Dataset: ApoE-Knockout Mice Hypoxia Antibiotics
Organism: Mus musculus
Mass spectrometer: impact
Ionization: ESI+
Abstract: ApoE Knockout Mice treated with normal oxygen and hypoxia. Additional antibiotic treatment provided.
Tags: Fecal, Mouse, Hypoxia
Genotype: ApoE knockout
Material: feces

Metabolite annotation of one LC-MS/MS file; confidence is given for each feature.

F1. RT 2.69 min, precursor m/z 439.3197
strong (>30%): 95.085 [C7H11+] 107.082 131.086 [C10H11+] 135.116 [C10H15+] 145.101 [C11H13+] 147.118 159.116 [C12H15+] 161.131 [C12H17+] 173.132 [C13H17+] 187.146 [C14H19+] 189.162 199.147 [C15H19+] 201.163 [C15H21+]
medium (5-30%): 97.061 119.087 121.100 [C9H13+] 133.099 141.072 146.101 163.149 174.136 175.150 183.115 [C14H15+] 191.144 205.154 211.146 215.180 299.022
Annotation: The ion is C29H43O3+.

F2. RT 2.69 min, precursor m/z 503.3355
strong (>30%): 95.085 [C7H11+] 105.070 [C8H9+] 107.083 109.100 119.085 [C9H11+] 133.100 [C10H13+] 135.118 145.101 [C11H13+] 149.095 [C10H13O+] 149.134 159.117 161.132 [C12H17+] 171.115 173.134 175.147 [C13H19+] 185.131 [C14H17+] 187.148 [C14H19+] 189.162 [C14H21+] 191.141 [C13H19O+] 193.158 [C13H21O+] 199.145 201.165 203.141 205.121 [C13H17O2+] 221.152 [C14H21O2+] 233.153 [C15H21O2+] 259.167 [C17H23O2+] 469.297
Annotation: The ion is C30H47O6+. Class: Prenol lipids.

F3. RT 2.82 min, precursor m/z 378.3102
strong (>30%): 305.294 [C20H37N2+ (C2H3NO2 lost)] 332.304 [C21H38N3+ (CH2O2 lost)] 378.312 [precursor]
medium (5-30%): 95.059 96.063 109.101 [C8H13+] 110.071 [C5H8N3+] 121.101 [C9H13+] 122.073 240.269 291.276 306.297 307.298 317.292 333.298 334.319 [C21H40N3+ (CO2 lost)] 335.321
weak (<5%): 85.089 93.046 94.071 107.051 135.114 173.134 188.140 230.194 315.268 343.274 [C22H35N2O+ (H2O + NH3 lost)] 358.278
Annotation: C22H40N3O2+; most likely C22H39N3O2 as [M+H]+. No structure assigned. Class: Carboxylic acids and derivatives.
Possible structures for C22H39N3O2 [M+H]+ (probability): CCCCCCCCCCCCCCCC1NC(C(=O)O)Cc2[nH]cnc21 (in silico): 19%; something else: 81%

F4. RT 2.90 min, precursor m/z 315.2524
strong (>30%): 81.069 [C6H9+] 91.054 [C7H7+] 93.069 [C7H9+] 95.084 [C7H11+] 105.069 [C8H9+] 107.084 109.101 [C8H13+] 121.101 [C9H13+] 131.086 [C10H11+] 135.115 [C10H15+] 147.117 [C11H15+]
medium (5-30%): 79.055 108.089 111.079 117.068 119.084 123.116 [C9H15+] 133.101 [C10H13+] 137.094 145.101 [C11H13+] 149.129 159.115 [C12H15+] 161.132 [C12H17+] 163.146 173.127 177.129 261.220 [C18H29O+ (3 H2O lost)] 279.229
Annotation: C18H35O4+; most likely C18H34O4 as [M+H]+. No structure assigned.
Possible structures for C18H34O4 [M+H]+ (probability): 18-hydroxy-(9,10)-epoxy-octadecanoate, O=C(O)CCCCCCCC1OC1CCCCCCCCO: 11%; something else: 89%

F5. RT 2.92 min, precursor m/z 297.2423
strong (>30%): 93.070 [C7H9+] 95.085 [C7H11+] 109.100 [C8H13+] 121.098 133.102 [C10H13+]
medium (5-30%): 77.041 79.053 81.069 [C6H9+] 82.074 91.055 97.060 105.067 107.086 111.082 119.084 [C9H11+] 123.082 123.117 [C9H15+] 135.116 [C10H15+] 145.099 149.131 [C11H17+] 151.111 [C10H15O+] 153.127 [C10H17O+] 159.114 161.136 162.137 173.115 235.113 243.208
Annotation: The ion is C18H33O3+.

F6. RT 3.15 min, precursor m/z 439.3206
strong (>30%): 95.086 [C7H11+] 105.071 109.100 [C8H13+] 119.084 [C9H11+] 121.100 [C9H13+] 133.100 [C10H13+] 135.116 [C10H15+] 161.130 175.148 [C13H19+] 177.163 [C13H21+] 187.147 [C14H19+] 189.164 [C14H21+] 201.163 [C15H21+] 245.191 299.257 [C18H35O3+]
medium (5-30%): 107.084 123.115 145.101 [C11H13+] 147.116 [C11H15+] 149.097 149.132 [C11H17+] 159.117 [C12H15+] 173.131 [C13H17+] 178.168 203.180 219.174 [C15H23O+] 227.180 [C17H23+] 268.261
Annotation: Tentative composition C29H43O3+.

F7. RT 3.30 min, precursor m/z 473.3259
strong (>30%): 107.086 [C8H11+] 119.085 [C9H11+] 121.100 [C9H13+] 133.101 [C10H13+] 147.115 [C11H15+] 149.132 [C11H17+] 159.117 [C12H15+] 161.132 [C12H17+] 173.132 [C13H17+] 175.147 [C13H19+] 177.163 [C13H21+] 187.148 [C14H19+] 189.163 [C14H21+] 191.143 [C13H19O+] 193.157 203.180 [C15H23+] 299.256 381.312 391.299 [C28H39O+ (CH6O4 lost)] 409.308 [C28H41O2+ (CH2O2 + H2O lost)]
medium (5-30%): 95.085 [C7H11+] 109.101 [C8H13+] 135.115 163.148 [C12H19+] 185.133 [C14H17+] 215.143 [C15H19O+] 233.151 261.184
Annotation: Level 3: related to the [M+H]+ ion of Platanic acid, CC(=O)C1CCC2(C(=O)O)CCC3(C)C(CCC4C5(C)CCC(O)C(C)(C)C5CCC43C)C12, with +O -H2 (+13.9793 Da). Formula C29H44O5, [M+H]+. The link is tentative.

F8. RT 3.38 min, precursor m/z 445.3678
strong (>30%): 107.083 119.084 [C9H11+] 121.101 [C9H13+] 133.100 [C10H13+] 135.117 137.045 145.100 [C11H13+] 147.116 [C11H15+] 149.131 [C11H17+] 159.117 [C12H15+] 161.132 [C12H17+] 175.149 187.147 [C14H19+] 189.161 201.164 [C15H21+] 215.181 219.173 229.197 409.345
medium (5-30%): 93.070 105.070 [C8H9+] 149.094 177.164 191.180 [C14H23+] 193.160 199.148 233.188 283.239 [C21H31+]
Annotation: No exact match. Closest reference: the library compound, CC(CCC(O)C(C)C(=O)O)C1CCC2C3C(O)CC4CC(O)CCC4(C)C3CCC12C ([M+H-2H2O]+ 415.3207), shifted by +30.0470 (+C2H6). That gives C29H49O3+. The formula is firmer than the structure.

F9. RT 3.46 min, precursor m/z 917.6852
strong (>30%): 177.163 [C13H21+] 203.177 247.169 [C16H23O2+] 395.330 [C28H43O+] 423.323 [C29H43O2+] 441.336 [C29H45O3+] 442.340
medium (5-30%): 109.101 [C8H13+] 121.101 [C9H13+] 135.116 [C10H15+] 149.132 [C11H17+] 173.133 175.147 [C13H19+] 178.164 189.163 [C14H21+] 191.178 [C14H23+] 201.164 [C15H21+] 205.123 205.160 219.138 [C14H19O2+] 233.152 [C15H21O2+] 251.163 [C15H23O3+] 265.179 [C16H25O3+] 396.334 413.342 414.343 424.327 459.345 [C29H47O4+]
Annotation: The ion is C58H93O8+.

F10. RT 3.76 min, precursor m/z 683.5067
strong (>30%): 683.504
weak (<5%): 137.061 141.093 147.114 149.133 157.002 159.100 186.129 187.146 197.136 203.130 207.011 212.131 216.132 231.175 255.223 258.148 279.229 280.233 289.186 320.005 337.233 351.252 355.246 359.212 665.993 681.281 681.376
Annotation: Unknown.

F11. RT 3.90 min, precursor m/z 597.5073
strong (>30%): 95.084 [C7H11+] 111.117 [C8H15+] 121.099 133.100 [C10H13+] 149.132 [C11H17+] 161.134 163.147 [C12H19+] 175.149 193.156 245.225 [C18H29+] 263.236 [C18H31O+] 281.247 [C18H33O2+]
medium (5-30%): 83.085 [C6H11+] 93.071 97.100 [C7H13+] 107.083 109.099 115.075 [C6H11O2+] 119.085 [C9H11+] 123.113 147.117 [C11H15+] 151.110 153.125 165.125 179.144 207.173 [C14H23O+] 264.239 299.255
Annotation: The ion is C36H69O6+.

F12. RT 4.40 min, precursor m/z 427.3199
strong (>30%): 151.075 [C9H11O2+]
medium (5-30%): 81.070 [C6H9+] 107.080 109.100 [C8H13+] 113.005 115.029 121.067 121.101 [C9H13+] 123.081 135.119 137.099 149.095 [C10H13O+] 152.079 153.080 163.073 163.151 165.093 175.111 [C12H15O+] 175.146 [C13H19+] 177.090 [C11H13O2+] 189.091 [C12H13O2+] 189.122 189.163 [C14H21+] 191.107 205.120 231.137 [C15H19O2+] 411.356
weak (<5%): 157.098
Annotation: The ion is C28H43O3+. Class: Prenol lipids.
Possible structures for C28H42O3 [M+H]+ (probability): 13'-Hydroxy-gamma-tocotrienol, CC(=CCCC(C)=CCCC(C)=CCCC1(C)CCc2cc(O)c(C)c(C)c2O1)CO: 17%; CC(C)=CCCC(C)=CCCC(C)=CCCC(C)(O)C=Cc1cc(O)c(C)c(C)c1O: 4%; something else: 79%

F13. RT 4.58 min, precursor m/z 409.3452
strong (>30%): 159.116 [C12H15+] 177.163 [C13H21+] 189.163 [C14H21+] 201.163 [C15H21+] 203.179 [C15H23+] 215.177 [C16H23+] 409.346 [precursor]
medium (5-30%): 95.086 [C7H11+] 105.070 [C8H9+] 107.084 109.099 119.085 [C9H11+] 121.100 [C9H13+] 123.118 133.101 [C10H13+] 135.116 [C10H15+] 145.100 [C11H13+] 147.115 [C11H15+] 149.131 [C11H17+] 161.133 171.118 173.132 [C13H17+] 175.148 [C13H19+] 187.147 [C14H19+] 213.164 [C16H21+] 241.194 [C18H25+] 259.206 391.334 [C29H43+ (H2O lost)]
Annotation: The ion is C29H45O+.

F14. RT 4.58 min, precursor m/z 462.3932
strong (>30%): 107.086 [C8H11+] 109.101 [C8H13+] 121.101 [C9H13+] 133.100 [C10H13+] 137.133 [C10H17+] 147.116 [C11H15+] 149.133 175.147 [C13H19+] 177.163 [C13H21+] 187.147 [C14H19+] 189.164 201.163 [C15H21+] 203.179 [C15H23+] 219.174 [C15H23O+] 233.191 409.346 [C29H45O+ (2 H2O + NH3 lost)] 410.348 427.353 [C29H47O2+ (H2O + NH3 lost)]
medium (5-30%): 95.084 105.070 [C8H9+] 119.083 135.115 173.131 [C13H17+] 178.166 193.160 215.179 [C16H23+] 216.182 220.178
Annotation: C29H52NO3+; most likely C29H48O3 as [M+NH4]+. No structure assigned.

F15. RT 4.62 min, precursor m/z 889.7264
strong (>30%): 177.163 [C13H21+] 409.347 [C29H45O+] 410.348 427.356 [C29H47O2+]
medium (5-30%): 109.100 [C8H13+] 121.100 [C9H13+] 135.117 [C10H15+] 149.132 [C11H17+] 161.134 163.145 175.148 [C13H19+] 178.167 187.150 189.162 [C14H21+] 191.177 193.160 201.164 [C15H21+] 203.179 [C15H23+] 207.171 215.179 [C16H23+] 217.195 219.172 221.186 233.188 [C16H25O+] 255.208 369.311 428.361 445.365 [C29H49O3+]
Annotation: The ion is C58H97O6+.

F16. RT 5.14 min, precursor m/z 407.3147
strong (>30%): 123.043 [C7H7O2+]
medium (5-30%): 81.076 95.088 124.041 135.121 137.058 142.079 148.956 149.057 157.103 163.078 169.104 181.985 199.033 200.127 201.165 204.139 213.066 213.174 264.271 266.057 273.139 336.292 361.307 [C24H41O2+ (CH2O2 lost)] 371.145 389.306 390.292 391.284 [C24H39O4+ (CH4 lost)]
Annotation: The ion is C25H43O4+.
